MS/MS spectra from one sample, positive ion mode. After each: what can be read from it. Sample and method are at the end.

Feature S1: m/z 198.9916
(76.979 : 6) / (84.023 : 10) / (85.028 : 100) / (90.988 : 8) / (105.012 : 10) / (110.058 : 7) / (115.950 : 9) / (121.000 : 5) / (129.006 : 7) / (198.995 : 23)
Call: Ion formula C6H9Cl2O3+; adduct and structure open. May be an in-source fragment. RT 2.4 min.
Annotated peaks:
76.979 C2H2ClO+
85.028 C4H5O2+

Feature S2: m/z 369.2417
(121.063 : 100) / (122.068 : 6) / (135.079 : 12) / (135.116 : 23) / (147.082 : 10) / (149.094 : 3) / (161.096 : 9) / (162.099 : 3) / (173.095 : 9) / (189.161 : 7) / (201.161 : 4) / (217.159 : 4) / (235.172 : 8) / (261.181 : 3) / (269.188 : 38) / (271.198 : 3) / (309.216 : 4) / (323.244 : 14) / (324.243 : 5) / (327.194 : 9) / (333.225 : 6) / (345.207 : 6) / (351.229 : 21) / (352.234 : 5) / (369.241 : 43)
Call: Ion formula C24H33O3+; adduct and structure open. RT 5.5 min.
Annotated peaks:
121.063 C8H9O+
135.079 C9H11O+
135.116 C10H15+
161.096 C11H13O+
173.095 C12H13O+
269.188 C19H25O+
327.194 C21H27O3+ (loss of C3H6)
351.229 C24H31O2+ (loss of H2O)
369.241 C24H33O3+ (precursor)

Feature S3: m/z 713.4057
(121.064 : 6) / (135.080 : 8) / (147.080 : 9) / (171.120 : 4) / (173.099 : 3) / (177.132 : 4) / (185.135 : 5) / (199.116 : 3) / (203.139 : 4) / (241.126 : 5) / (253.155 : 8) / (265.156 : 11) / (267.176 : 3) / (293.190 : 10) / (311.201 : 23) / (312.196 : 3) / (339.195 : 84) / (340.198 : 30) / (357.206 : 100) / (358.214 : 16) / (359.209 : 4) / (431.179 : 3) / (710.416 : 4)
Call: Ion formula C44H57O8+; adduct and structure open. RT 4.1 min.
Annotated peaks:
121.064 C8H9O+
135.080 C9H11O+
147.080 C10H11O+
241.126 C9H21O7+
265.156 C19H21O+
293.190 C21H25O+
311.201 C21H27O2+
339.195 C22H27O3+
357.206 C22H29O4+
358.214 C22H30O4+•

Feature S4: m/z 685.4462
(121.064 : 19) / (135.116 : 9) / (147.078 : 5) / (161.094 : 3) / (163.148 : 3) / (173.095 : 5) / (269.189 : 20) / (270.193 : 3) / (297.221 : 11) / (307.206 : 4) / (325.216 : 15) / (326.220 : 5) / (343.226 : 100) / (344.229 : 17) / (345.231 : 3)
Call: Ion formula C44H61O6+; adduct and structure open. Class: Steroids and steroid derivatives. RT 5.0 min.
Annotated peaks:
121.064 C8H9O+
135.116 C10H15+
173.095 C12H13O+
269.189 C19H25O+
297.221 C21H29O+
307.206 C22H27O+
325.216 C22H29O2+
343.226 C22H31O3+

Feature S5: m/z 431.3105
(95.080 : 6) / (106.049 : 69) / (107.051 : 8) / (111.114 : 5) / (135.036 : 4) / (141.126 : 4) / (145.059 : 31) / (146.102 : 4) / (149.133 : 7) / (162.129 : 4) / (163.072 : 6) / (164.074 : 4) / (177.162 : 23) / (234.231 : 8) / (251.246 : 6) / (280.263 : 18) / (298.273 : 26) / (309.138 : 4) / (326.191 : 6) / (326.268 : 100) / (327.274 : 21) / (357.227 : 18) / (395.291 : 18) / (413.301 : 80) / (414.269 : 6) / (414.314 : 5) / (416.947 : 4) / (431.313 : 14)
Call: C22H43N2O6+; most likely C22H42N2O6 as [M+H]+. No structure assigned. RT 5.9 min.
Ranked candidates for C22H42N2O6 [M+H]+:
0.46 N-3-hydroxy-13-methyl-hexadecanoyl glycyl-serine, CC(C)CCCCCCCCCCCC(O)CC(=O)NCC(=O)NC(CO)C(=O)O
0.04 CCCCCCCCCCCCCCC(O)CC(=O)NCC(=O)NC(CO)C(=O)O (in silico)
0.50 none of these
Annotated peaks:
106.049 C3H8NO3+
149.133 C11H17+
177.162 C13H21+
251.246 C16H31N2+
280.263 C18H34NO+
298.273 C18H36NO2+
326.268 C19H36NO3+
357.227 C19H33O6+ (loss of C3H10N2)
395.291 C22H39N2O4+ (loss of 2 H2O)
413.301 C22H41N2O5+ (loss of H2O)
431.313 C22H43N2O6+ (precursor)

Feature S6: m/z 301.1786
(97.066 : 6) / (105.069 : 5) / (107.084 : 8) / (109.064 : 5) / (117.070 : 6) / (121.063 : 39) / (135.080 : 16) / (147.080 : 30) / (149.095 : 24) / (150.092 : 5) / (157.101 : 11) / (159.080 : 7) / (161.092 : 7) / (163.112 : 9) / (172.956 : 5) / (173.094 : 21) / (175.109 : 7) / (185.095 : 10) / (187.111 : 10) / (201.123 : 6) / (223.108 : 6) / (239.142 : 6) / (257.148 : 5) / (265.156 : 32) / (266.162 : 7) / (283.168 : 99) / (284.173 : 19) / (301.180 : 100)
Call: C19H25O3+; most likely C19H24O3 as [M+H]+. No structure assigned. RT 3.7 min.
Ranked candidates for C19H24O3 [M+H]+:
0.15 CC12C=CC(=O)C=C1CCC1C2C(O)CC2(C)C(=O)CCC12
0.04 CC12C=CC(=O)CC1=CC(O)C1C2CCC2(C)C(=O)CCC12
0.03 CC12C=CC(=O)C=C1CCC1C2CC(O)C2(C)C(=O)CCC12
0.03 14-Hydroxyandrosta-1,4-diene-3,17-dione, CC12C=CC(=O)C=C1CCC1C2CCC2(C)C(=O)CCC12O
0.75 none of these
Annotated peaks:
105.069 C8H9+
109.064 C7H9O+
117.070 C9H9+
135.080 C9H11O+
147.080 C10H11O+
149.095 C10H13O+
157.101 C12H13+
159.080 C11H11O+
163.112 C11H15O+
185.095 C13H13O+
187.111 C13H15O+
239.142 C17H19O+ (loss of C2H6O2)
265.156 C19H21O+ (loss of 2 H2O)
283.168 C19H23O2+ (loss of H2O)
301.180 C19H25O3+ (precursor)

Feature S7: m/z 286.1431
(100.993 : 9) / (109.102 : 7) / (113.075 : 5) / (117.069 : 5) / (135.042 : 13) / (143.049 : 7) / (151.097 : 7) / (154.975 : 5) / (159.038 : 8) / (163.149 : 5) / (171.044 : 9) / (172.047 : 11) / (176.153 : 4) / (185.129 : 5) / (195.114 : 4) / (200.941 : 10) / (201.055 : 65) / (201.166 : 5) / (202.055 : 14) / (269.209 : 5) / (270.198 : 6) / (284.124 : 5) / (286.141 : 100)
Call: Ion formula C17H20NO3+; adduct and structure open. RT 5.0 min.
Annotated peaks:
109.102 C8H13+
117.069 C9H9+
143.049 C10H7O+
171.044 C11H7O2+
201.055 C12H9O3+ (loss of C5H11N)
286.141 C17H20NO3+ (precursor)

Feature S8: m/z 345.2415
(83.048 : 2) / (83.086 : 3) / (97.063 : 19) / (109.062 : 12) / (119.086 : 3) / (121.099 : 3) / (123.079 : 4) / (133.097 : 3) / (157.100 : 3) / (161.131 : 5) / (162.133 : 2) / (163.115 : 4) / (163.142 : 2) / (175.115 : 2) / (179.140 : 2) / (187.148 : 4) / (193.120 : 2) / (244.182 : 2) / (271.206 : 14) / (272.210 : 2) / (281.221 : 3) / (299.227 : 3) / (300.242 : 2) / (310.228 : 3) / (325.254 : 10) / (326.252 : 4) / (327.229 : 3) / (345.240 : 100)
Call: Ion formula C22H33O3+; adduct and structure open. Class: Steroids and steroid derivatives. RT 5.3 min.
Ranked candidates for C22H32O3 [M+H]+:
0.08 Testosterone propionate, CCC(=O)OC1CCC2C3CCC4=CC(=O)CCC4(C)C3CCC12C
0.05 3-oxo-23,24-bisnor-4-cholenoate, CC(C(=O)O)C1CCC2C3CCC4=CC(=O)CCC4(C)C3CCC12C
0.87 none of these
Annotated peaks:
83.048 C5H7O+
83.086 C6H11+
97.063 C6H9O+
123.079 C8H11O+
157.100 C12H13+
161.131 C12H17+
187.148 C14H19+
244.182 C17H24O+•
271.206 C19H27O+ (loss of C3H6O2)
300.242 C21H32O+•
310.228 C22H30O+•
327.229 C22H31O2+ (loss of H2O)
345.240 C22H33O3+ (precursor)

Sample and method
Organism: Homo sapiens
Acquired on: maXis
Study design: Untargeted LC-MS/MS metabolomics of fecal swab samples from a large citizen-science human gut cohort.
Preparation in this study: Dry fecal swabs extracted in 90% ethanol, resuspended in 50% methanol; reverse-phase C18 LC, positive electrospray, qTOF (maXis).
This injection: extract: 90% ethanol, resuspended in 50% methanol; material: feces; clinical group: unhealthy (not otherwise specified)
Project: AmericanGut3K dataset
Repository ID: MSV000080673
